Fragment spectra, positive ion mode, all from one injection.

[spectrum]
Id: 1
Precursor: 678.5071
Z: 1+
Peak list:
{81.0701, 220} <C6H9+>
{83.0857, 148} <C6H11+>
{85.1013, 104} <C6H13+>
{95.0856, 280} <C7H11+>
{97.1013, 119} <C7H13+>
{109.1013, 172} <C8H13+>
{111.1169, 67} <C8H15+>
{123.1169, 97} <C9H15+>
{523.4723, 438} <C33H63O4+>
{537.4880, 999} <C34H65O4+>
ID: Level 3: PE 31:0 | C36H72NO8P | [M+H]+. Elutes at 5.4 min.

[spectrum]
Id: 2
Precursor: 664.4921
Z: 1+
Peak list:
{81.0701, 189} <C6H9+>
{83.0857, 98} <C6H11+>
{85.1013, 103} <C6H13+>
{95.0856, 255} <C7H11+>
{97.1012, 115} <C7H13+>
{109.1013, 148} <C8H13+>
{111.1169, 80} <C8H15+>
{123.1168, 100} <C9H15+>
{509.4567, 340} <C32H61O4+>
{523.4722, 999} <C33H63O4+>
ID: [M+H]+ of PE 30:0, C35H70NO8P (rule-based lipid annotation). Elutes at 5.4 min.

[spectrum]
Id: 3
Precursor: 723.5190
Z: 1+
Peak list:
{81.0701, 178} <C6H9+>
{83.0857, 118} <C6H11+>
{85.1013, 75} <C6H13+>
{95.0856, 251} <C7H11+>
{97.1012, 121} <C7H13+>
{109.1013, 147} <C8H13+>
{111.1168, 49} <C8H15+>
{123.1168, 96} <C9H15+>
{299.2586, 55} <C18H35O3+>
{551.5036, 999} <C35H67O4+>
ID: Ion C38H76O10P+, likely [M+H]+ of C38H75O10P; structure open. Likely class: Glycerophospholipids. Confidence 0.98. Elutes at 5.4 min.

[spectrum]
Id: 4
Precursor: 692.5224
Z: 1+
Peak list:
{81.0701, 291} <C6H9+>
{83.0857, 213} <C6H11+>
{85.1013, 136} <C6H13+>
{95.0855, 409} <C7H11+>
{97.1012, 175} <C7H13+>
{109.1012, 236} <C8H13+>
{111.1169, 95} <C8H15+>
{123.1168, 140} <C9H15+>
{537.4877, 999} <C34H65O4+>
{551.5034, 822} <C35H67O4+>
ID: Lipid: PE 32:0 (C37H74NO8P, [M+H]+). Elutes at 5.4 min.

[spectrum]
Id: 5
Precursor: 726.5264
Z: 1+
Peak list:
{81.0701, 122} <C6H9+>
{83.0858, 88} <C6H11+>
{85.1013, 52} <C6H13+>
{95.0856, 165} <C7H11+>
{97.1013, 74} <C7H13+>
{109.1012, 100} <C8H13+>
{123.1168, 63} <C9H15+>
{137.1329, 41} <C10H17+>
{299.2594, 43} <C18H35O3+>
{537.4880, 999} <C34H65O4+>
ID: phosphatidylglycerol (or its isomer BMP); PG 31:0; C37H73O10P; [M+NH4]+. Elutes at 5.4 min.

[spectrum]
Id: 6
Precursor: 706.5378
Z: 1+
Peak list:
{81.0701, 155} <C6H9+>
{83.0857, 102} <C6H11+>
{85.1013, 62} <C6H13+>
{95.0856, 195} <C7H11+>
{97.1012, 99} <C7H13+>
{109.1013, 125} <C8H13+>
{111.1169, 56} <C8H15+>
{123.1168, 71} <C9H15+>
{137.1325, 41} <C10H17+>
{551.5036, 999} <C35H67O4+>
ID: Ion formula C38H77NO8P+; adduct and structure open. Likely class: Glycerophospholipids. Confidence 1.00. Elutes at 5.5 min.

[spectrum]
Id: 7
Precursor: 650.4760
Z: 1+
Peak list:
{81.0701, 153} <C6H9+>
{83.0858, 72} <C6H11+>
{85.1012, 54} <C6H13+>
{95.0856, 221} <C7H11+>
{97.1012, 101} <C7H13+>
{109.1014, 102} <C8H13+>
{111.1171, 42} <C8H15+>
{123.1167, 70} <C9H15+>
{495.4422, 76} <C31H59O4+>
{509.4567, 999} <C32H61O4+>
ID: PE 29:0, C34H68NO8P, [M+H]+; phosphatidylethanolamine by its class-specific fragments. Elutes at 5.5 min.

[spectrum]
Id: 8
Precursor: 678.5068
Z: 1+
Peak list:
{81.0701, 245} <C6H9+>
{83.0857, 164} <C6H11+>
{85.1013, 106} <C6H13+>
{95.0856, 310} <C7H11+>
{97.1013, 132} <C7H13+>
{109.1012, 192} <C8H13+>
{111.1168, 80} <C8H15+>
{123.1168, 110} <C9H15+>
{523.4721, 548} <C33H63O4+>
{537.4879, 999} <C34H65O4+>
ID: Fragments are those of a phosphatidylethanolamine. Mass fits PE 31:0, C36H72NO8P, as [M+H]+. Elutes at 5.5 min.

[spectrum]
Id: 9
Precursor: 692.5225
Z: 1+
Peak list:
{81.0701, 228} <C6H9+>
{83.0857, 163} <C6H11+>
{85.1013, 111} <C6H13+>
{95.0856, 312} <C7H11+>
{97.1012, 148} <C7H13+>
{109.1012, 186} <C8H13+>
{111.1168, 85} <C8H15+>
{123.1168, 117} <C9H15+>
{537.4878, 999} <C34H65O4+>
{551.5034, 698} <C35H67O4+>
ID: PE 32:0, C37H74NO8P, [M+H]+; phosphatidylethanolamine by its class-specific fragments. Elutes at 5.5 min.

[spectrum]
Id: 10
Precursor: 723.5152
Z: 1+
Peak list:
{81.0701, 199} <C6H9+>
{83.0857, 128} <C6H11+>
{85.1014, 73} <C6H13+>
{95.0856, 274} <C7H11+>
{97.1013, 136} <C7H13+>
{109.1013, 155} <C8H13+>
{111.1169, 57} <C8H15+>
{123.1169, 96} <C9H15+>
{299.2580, 67} <C18H35O3+>
{551.5037, 999} <C35H67O4+>
ID: Ion C38H76O10P+, likely [M+H]+ of C38H75O10P; structure open. Likely class: Glycerophospholipids. Confidence 0.98. Elutes at 5.5 min.

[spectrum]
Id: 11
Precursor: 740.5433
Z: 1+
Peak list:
{81.0701, 129} <C6H9+>
{83.0857, 91} <C6H11+>
{85.1014, 57} <C6H13+>
{95.0856, 175} <C7H11+>
{97.1013, 92} <C7H13+>
{109.1013, 111} <C8H13+>
{111.1169, 49} <C8H15+>
{123.1169, 65} <C9H15+>
{299.2582, 43} <C18H35O3+>
{551.5037, 999} <C35H67O4+>
ID: PG 32:0, C38H75O10P, [M+NH4]+; phosphatidylglycerol (or its isomer BMP) by its class-specific fragments. Elutes at 5.6 min.

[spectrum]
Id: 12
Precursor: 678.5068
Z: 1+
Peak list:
{81.0701, 221} <C6H9+>
{83.0857, 150} <C6H11+>
{85.1013, 111} <C6H13+>
{95.0856, 316} <C7H11+>
{97.1013, 135} <C7H13+>
{109.1013, 184} <C8H13+>
{111.1169, 81} <C8H15+>
{123.1169, 119} <C9H15+>
{523.4722, 560} <C33H63O4+>
{537.4879, 999} <C34H65O4+>
ID: [M+H]+ of PE 31:0, C36H72NO8P (rule-based lipid annotation). Elutes at 5.6 min.

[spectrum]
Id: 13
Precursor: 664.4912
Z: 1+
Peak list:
{81.0701, 208} <C6H9+>
{83.0857, 115} <C6H11+>
{85.1014, 89} <C6H13+>
{95.0856, 246} <C7H11+>
{97.1013, 120} <C7H13+>
{109.1013, 164} <C8H13+>
{111.1169, 87} <C8H15+>
{123.1168, 98} <C9H15+>
{509.4568, 374} <C32H61O4+>
{523.4722, 999} <C33H63O4+>
ID: [M+H]+ of PE 30:0, C35H70NO8P (rule-based lipid annotation). Elutes at 5.6 min.

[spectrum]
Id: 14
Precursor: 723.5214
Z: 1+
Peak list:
{81.0701, 213} <C6H9+>
{83.0857, 153} <C6H11+>
{85.1014, 89} <C6H13+>
{95.0856, 260} <C7H11+>
{97.1013, 136} <C7H13+>
{109.1013, 170} <C8H13+>
{111.1169, 69} <C8H15+>
{123.1169, 90} <C9H15+>
{299.2587, 56} <C18H35O3+>
{551.5037, 999} <C35H67O4+>
ID: Ion C38H76O10P+, likely [M+H]+ of C38H75O10P; structure open. Confidence 0.98. Elutes at 5.6 min.

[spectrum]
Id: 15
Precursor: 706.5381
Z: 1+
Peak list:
{81.0702, 131} <C6H9+>
{83.0857, 96} <C6H11+>
{85.1013, 56} <C6H13+>
{95.0856, 190} <C7H11+>
{97.1012, 88} <C7H13+>
{109.1013, 101} <C8H13+>
{111.1169, 38}
{123.1168, 66} <C9H15+>
{551.5038, 107} <C35H67O4+>
{552.5071, 999}
ID: Ion formula C38H77NO8P+; adduct and structure open. Likely class: Glycerophospholipids. Confidence 0.99. Elutes at 5.6 min.

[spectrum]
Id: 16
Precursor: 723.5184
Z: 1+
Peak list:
{81.0701, 179} <C6H9+>
{83.0858, 104} <C6H11+>
{85.1013, 68} <C6H13+>
{95.0857, 268} <C7H11+>
{97.1013, 108} <C7H13+>
{109.1014, 142} <C8H13+>
{111.1168, 53} <C8H15+>
{123.1169, 80} <C9H15+>
{299.2589, 67} <C18H35O3+>
{551.5040, 999} <C35H67O4+>
ID: Ion C38H76O10P+, likely [M+H]+ of C38H75O10P; structure open. Likely class: Glycerophospholipids. Confidence 0.98. Elutes at 5.6 min.

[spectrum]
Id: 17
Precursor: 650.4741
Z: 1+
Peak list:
{81.0700, 149} <C6H9+>
{83.0857, 46} <C6H11+>
{85.1014, 65} <C6H13+>
{95.0856, 160} <C7H11+>
{97.1013, 98} <C7H13+>
{109.1012, 128} <C8H13+>
{111.1169, 65} <C8H15+>
{123.1171, 86} <C9H15+>
{495.4421, 136} <C31H59O4+>
{509.4568, 999} <C32H61O4+>
ID: phosphatidylethanolamine; PE 29:0; C34H68NO8P; [M+H]+. Elutes at 5.6 min.

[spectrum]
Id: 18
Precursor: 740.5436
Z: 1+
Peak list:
{81.0701, 103} <C6H9+>
{83.0858, 76} <C6H11+>
{85.1015, 46} <C6H13+>
{95.0856, 155} <C7H11+>
{97.1014, 67} <C7H13+>
{109.1014, 95} <C8H13+>
{111.1170, 39}
{123.1169, 56} <C9H15+>
{299.2575, 41} <C18H35O3+>
{551.5039, 999} <C35H67O4+>
ID: Level 3: PG 32:0 | C38H75O10P | [M+NH4]+. Sum composition; the individual chains are not resolved. Elutes at 5.7 min.

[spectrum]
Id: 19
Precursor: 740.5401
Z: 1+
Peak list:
{81.0701, 119} <C6H9+>
{83.0858, 84} <C6H11+>
{85.1014, 46} <C6H13+>
{95.0856, 165} <C7H11+>
{97.1013, 77} <C7H13+>
{109.1013, 95} <C8H13+>
{111.1167, 41} <C8H15+>
{123.1168, 44} <C9H15+>
{299.2585, 43} <C18H35O3+>
{551.5037, 999} <C35H67O4+>
ID: Level 3: PG 32:0 | C38H75O10P | [M+NH4]+. Only the total of carbons and double bonds is known. Elutes at 5.7 min.

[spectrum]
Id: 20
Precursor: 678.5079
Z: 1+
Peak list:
{81.0701, 271} <C6H9+>
{83.0857, 193} <C6H11+>
{85.1014, 142} <C6H13+>
{95.0856, 368} <C7H11+>
{97.1013, 158} <C7H13+>
{109.1013, 243} <C8H13+>
{111.1169, 95} <C8H15+>
{123.1169, 141} <C9H15+>
{523.4722, 852} <C33H63O4+>
{537.4879, 999} <C34H65O4+>
ID: Lipid: PE 31:0 (C36H72NO8P, [M+H]+). Elutes at 5.7 min.

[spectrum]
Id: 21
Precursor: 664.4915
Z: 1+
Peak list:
{81.0701, 197} <C6H9+>
{83.0857, 108} <C6H11+>
{85.1013, 100} <C6H13+>
{95.0856, 232} <C7H11+>
{97.1013, 117} <C7H13+>
{109.1014, 142} <C8H13+>
{111.1170, 96} <C8H15+>
{123.1169, 102} <C9H15+>
{509.4563, 414} <C32H61O4+>
{523.4724, 999} <C33H63O4+>
ID: PE 30:0, C35H70NO8P, [M+H]+; phosphatidylethanolamine by its class-specific fragments. Elutes at 5.7 min.

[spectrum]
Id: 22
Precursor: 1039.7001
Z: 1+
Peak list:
{84.0446, 191} <C4H6NO+>
{86.0965, 999} <C5H12N+>
{199.1808, 307} <C11H23N2O+>
{201.1232, 208} <C9H17N2O3+>
{227.1755, 331} <C12H23N2O2+>
{229.1190, 157}
{328.1880, 159}
{338.2334, 257}
{356.2434, 244}
{685.4513, 308}
ID: Surfactin B, CC(C)CCCCCCCCC1CC(=O)NC(CCC(=O)O)C(=O)NC(CC(C)C)C(=O)NC(CC(C)C)C(=O)NC(C(C)C)C(=O)NC(CC(=O)O)C(=O)NC(CC(C)C)C(=O)NC(CC(C)C)C(=O)O1 or a close isomer (C52H91N7O13, [M+NH4]+). Likely class: Peptidomimetics. Confidence 0.98. Elutes at 5.7 min.
Structure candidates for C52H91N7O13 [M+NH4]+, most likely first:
- Surfactin B, CC(C)CCCCCCCCC1CC(=O)NC(CCC(=O)O)C(=O)NC(CC(C)C)C(=O)NC(CC(C)C)C(=O)NC(C(C)C)C(=O)NC(CC(=O)O)C(=O)NC(CC(C)C)C(=O)NC(CC(C)C)C(=O)O1, p=0.17
- Surfactin, CCCCCCCCCCCC1CC(=O)NC(CCC(=O)O)C(=O)NC(CC(C)C)C(=O)NC(CC(C)C)C(=O)NC(C(C)C)C(=O)NC(CC(=O)O)C(=O)NC(CC(C)C)C(=O)NC(CC(C)C)C(=O)O1, p=0.09
- CCC(C)C1NC(=O)C(CC(C)C)NC(=O)C(CC(=O)O)NC(=O)C(C(C)C)NC(=O)C(CC(C)C)NC(=O)C(CC(C)C)NC(=O)C(CCC(=O)O)NC(=O)CC(CCCCCCCCC(C)C)OC1=O, p=0.06
- CCC(C)CCCCCCCC1CC(=O)NC(CCC(=O)O)C(=O)NC(CC(C)C)C(=O)NC(CC(C)C)C(=O)NC(C(C)C)C(=O)NC(CC(=O)O)C(=O)NC(CC(C)C)C(=O)NC(CC(C)C)C(=O)O1, p=0.04
- something else, p=0.64

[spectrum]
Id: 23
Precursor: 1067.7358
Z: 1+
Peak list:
{86.0966, 999} <C5H12N+>
{199.1808, 389} <C11H23N2O+>
{201.1229, 189} <C9H17N2O3+>
{227.1761, 241} <C12H23N2O2+>
{328.1875, 215}
{338.2314, 261}
{356.2437, 238}
{441.2722, 176}
{469.3284, 188}
{685.4467, 320}
ID: Surfactin D, CC(C)CCCCCCCCCCC1CC(=O)NC(CCC(=O)O)C(=O)NC(CC(C)C)C(=O)NC(CC(C)C)C(=O)NC(C(C)C)C(=O)NC(CC(=O)O)C(=O)NC(CC(C)C)C(=O)NC(CC(C)C)C(=O)O1 or a close isomer (C54H95N7O13, [M+NH4]+). Likely class: Peptidomimetics. Confidence 0.95. Elutes at 5.7 min.

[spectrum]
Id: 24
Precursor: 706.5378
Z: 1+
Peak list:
{81.0701, 160} <C6H9+>
{83.0857, 119} <C6H11+>
{85.1014, 63} <C6H13+>
{95.0856, 214} <C7H11+>
{97.1013, 119} <C7H13+>
{109.1013, 138} <C8H13+>
{111.1170, 46} <C8H15+>
{123.1170, 72} <C9H15+>
{137.1326, 36}
{551.5038, 999} <C35H67O4+>
ID: Ion formula C38H77NO8P+; adduct and structure open. Likely class: Glycerophospholipids. Confidence 1.00. Elutes at 5.7 min.

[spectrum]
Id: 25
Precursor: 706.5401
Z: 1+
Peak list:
{81.0702, 166} <C6H9+>
{83.0857, 95} <C6H11+>
{85.1014, 43} <C6H13+>
{95.0855, 228} <C7H11+>
{97.1012, 97} <C7H13+>
{109.1012, 104} <C8H13+>
{111.1169, 73} <C8H15+>
{123.1168, 79} <C9H15+>
{137.1326, 48} <C10H17+>
{551.5038, 999} <C35H67O4+>
ID: Ion formula C38H77NO8P+; adduct and structure open. Likely class: Glycerophospholipids. Confidence 1.00. Elutes at 5.7 min.

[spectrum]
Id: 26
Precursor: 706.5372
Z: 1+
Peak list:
{81.0701, 122} <C6H9+>
{83.0858, 121} <C6H11+>
{85.1012, 50} <C6H13+>
{95.0857, 252} <C7H11+>
{97.1013, 86} <C7H13+>
{109.1016, 134} <C8H13+>
{123.1171, 90} <C9H15+>
{137.1324, 60} <C10H17+>
{551.5037, 999} <C35H67O4+>
{565.5233, 39}
ID: Ion formula C38H77NO8P+; adduct and structure open. Likely class: Glycerophospholipids. Confidence 1.00. Elutes at 5.7 min.

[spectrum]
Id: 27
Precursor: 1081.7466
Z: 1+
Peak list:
{84.0446, 218} <C4H6NO+>
{86.0965, 999} <C5H12N+>
{102.0550, 137} <C4H8NO2+>
{199.1807, 256} <C11H23N2O+>
{201.1229, 227} <C9H17N2O3+>
{227.1759, 331} <C12H23N2O2+>
{352.2487, 234}
{370.2580, 198}
{441.2721, 152}
{685.4489, 290}
ID: Ion C55H101N8O13+, likely [M+NH4]+ of C55H97N7O13; structure open. Confidence 0.95. Elutes at 5.8 min.

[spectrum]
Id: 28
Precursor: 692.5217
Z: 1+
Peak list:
{81.0701, 180} <C6H9+>
{83.0857, 139} <C6H11+>
{95.0856, 296} <C7H11+>
{97.1012, 107} <C7H13+>
{109.1013, 155} <C8H13+>
{111.1170, 74} <C8H15+>
{123.1171, 78} <C9H15+>
{537.4874, 113} <C34H65O4+>
{538.4913, 999}
{552.5072, 592}
ID: Ion formula C37H75NO8P+; adduct and structure open. Likely class: Glycerophospholipids. Confidence 0.96. Elutes at 5.8 min.

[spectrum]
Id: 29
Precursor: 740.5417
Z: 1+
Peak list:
{81.0702, 159} <C6H9+>
{83.0857, 76} <C6H11+>
{95.0856, 200} <C7H11+>
{97.1013, 83} <C7H13+>
{109.1012, 115} <C8H13+>
{111.1169, 46} <C8H15+>
{123.1169, 51} <C9H15+>
{299.2579, 39}
{327.2899, 34}
{551.5038, 999} <C35H67O4+>
ID: Lipid: PG 32:0 (C38H75O10P, [M+NH4]+). Elutes at 5.8 min.

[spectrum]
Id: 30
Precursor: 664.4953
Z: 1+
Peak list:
{81.0701, 287} <C6H9+>
{83.0857, 128} <C6H11+>
{85.1012, 82} <C6H13+>
{95.0857, 328} <C7H11+>
{97.1014, 130} <C7H13+>
{109.1013, 131} <C8H13+>
{123.1167, 125} <C9H15+>
{137.1326, 74} <C10H17+>
{509.4565, 562} <C32H61O4+>
{523.4722, 999} <C33H63O4+>
ID: Lipid: PE 30:0 (C35H70NO8P, [M+H]+). Elutes at 5.8 min.

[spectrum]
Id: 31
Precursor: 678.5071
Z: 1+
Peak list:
{81.0701, 248} <C6H9+>
{83.0857, 154} <C6H11+>
{85.1014, 115} <C6H13+>
{95.0856, 348} <C7H11+>
{97.1013, 137} <C7H13+>
{109.1012, 194} <C8H13+>
{123.1169, 116} <C9H15+>
{137.1326, 92} <C10H17+>
{523.4722, 999} <C33H63O4+>
{537.4879, 746} <C34H65O4+>
ID: PE 31:0, C36H72NO8P, [M+H]+; phosphatidylethanolamine by its class-specific fragments. Elutes at 5.8 min.

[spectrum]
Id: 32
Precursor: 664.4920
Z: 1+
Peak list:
{81.0701, 182} <C6H9+>
{83.0858, 96} <C6H11+>
{85.1013, 79} <C6H13+>
{95.0856, 179} <C7H11+>
{97.1009, 57} <C7H13+>
{109.1014, 187} <C8H13+>
{111.1170, 102} <C8H15+>
{123.1168, 102} <C9H15+>
{509.4559, 421} <C32H61O4+>
{523.4717, 999} <C33H63O4+>
ID: phosphatidylethanolamine; PE 30:0; C35H70NO8P; [M+H]+. Elutes at 5.8 min.

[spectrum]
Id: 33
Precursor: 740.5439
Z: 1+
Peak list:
{81.0700, 153} <C6H9+>
{83.0858, 102} <C6H11+>
{85.1013, 56} <C6H13+>
{95.0856, 210} <C7H11+>
{97.1013, 109} <C7H13+>
{109.1015, 104} <C8H13+>
{111.1169, 50} <C8H15+>
{123.1168, 76} <C9H15+>
{299.2586, 51} <C18H35O3+>
{551.5036, 999} <C35H67O4+>
ID: PG 32:0, C38H75O10P, [M+NH4]+; phosphatidylglycerol (or its isomer BMP) by its class-specific fragments. Elutes at 5.8 min.

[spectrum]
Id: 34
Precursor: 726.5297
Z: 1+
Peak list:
{81.0702, 132} <C6H9+>
{83.0856, 97} <C6H11+>
{85.1012, 56} <C6H13+>
{95.0857, 148} <C7H11+>
{97.1012, 72} <C7H13+>
{109.1014, 85} <C8H13+>
{111.1168, 59} <C8H15+>
{123.1168, 75} <C9H15+>
{299.2589, 45} <C18H35O3+>
{537.4890, 999} <C34H65O4+>
ID: PG 31:0, C37H73O10P, [M+NH4]+; phosphatidylglycerol (or its isomer BMP) by its class-specific fragments. Elutes at 5.8 min.

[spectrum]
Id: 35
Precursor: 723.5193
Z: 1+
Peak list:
{81.0702, 142} <C6H9+>
{83.0857, 117} <C6H11+>
{95.0855, 254} <C7H11+>
{97.1014, 146} <C7H13+>
{109.1014, 118} <C8H13+>
{123.1170, 60} <C9H15+>
{126.9574, 39}
{143.9009, 41}
{302.0562, 40}
{551.5027, 999} <C35H67O4+>
ID: Ion C38H76O10P+, likely [M+H]+ of C38H75O10P; structure open. Likely class: Glycerophospholipids. Confidence 0.96. Elutes at 5.8 min.

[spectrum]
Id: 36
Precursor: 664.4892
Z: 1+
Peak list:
{81.0702, 120} <C6H9+>
{83.0858, 138} <C6H11+>
{85.1014, 85} <C6H13+>
{95.0858, 191} <C7H11+>
{97.1014, 137} <C7H13+>
{109.1014, 149} <C8H13+>
{111.1169, 79} <C8H15+>
{123.1171, 105} <C9H15+>
{509.4570, 488} <C32H61O4+>
{523.4723, 999} <C33H63O4+>
ID: Level 3: PE 30:0 | C35H70NO8P | [M+H]+. Elutes at 5.8 min.

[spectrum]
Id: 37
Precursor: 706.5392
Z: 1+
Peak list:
{81.0702, 137} <C6H9+>
{83.0857, 111} <C6H11+>
{85.1013, 65} <C6H13+>
{95.0856, 194} <C7H11+>
{97.1012, 86} <C7H13+>
{109.1013, 125} <C8H13+>
{111.1170, 39}
{123.1171, 68} <C9H15+>
{125.1326, 31}
{551.5037, 999} <C35H67O4+>
ID: Ion formula C38H77NO8P+; adduct and structure open. Confidence 1.00. Elutes at 5.8 min.

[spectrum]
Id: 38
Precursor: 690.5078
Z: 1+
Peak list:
{81.0701, 153} <C6H9+>
{83.0856, 94} <C6H11+>
{95.0857, 226} <C7H11+>
{97.1011, 74} <C7H13+>
{109.1013, 115} <C8H13+>
{121.1012, 122} <C9H13+>
{135.1171, 91} <C10H15+>
{299.2582, 424} <C18H35O3+>
{535.4733, 999} <C34H63O4+>
{549.4895, 98} <C35H65O4+>
ID: Ion formula C37H73NO8P+; adduct and structure open. Likely class: Glycerophospholipids. Confidence 1.00. Elutes at 5.8 min.

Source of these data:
Sample origin: Bacillus subtilis
Mass spectrometer: Q Exactive
Study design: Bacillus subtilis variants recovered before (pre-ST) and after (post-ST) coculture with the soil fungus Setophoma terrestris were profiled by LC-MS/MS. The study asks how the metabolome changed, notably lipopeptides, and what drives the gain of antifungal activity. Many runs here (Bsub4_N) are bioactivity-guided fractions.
Dataset: Bacillus-Fungus interaction IV
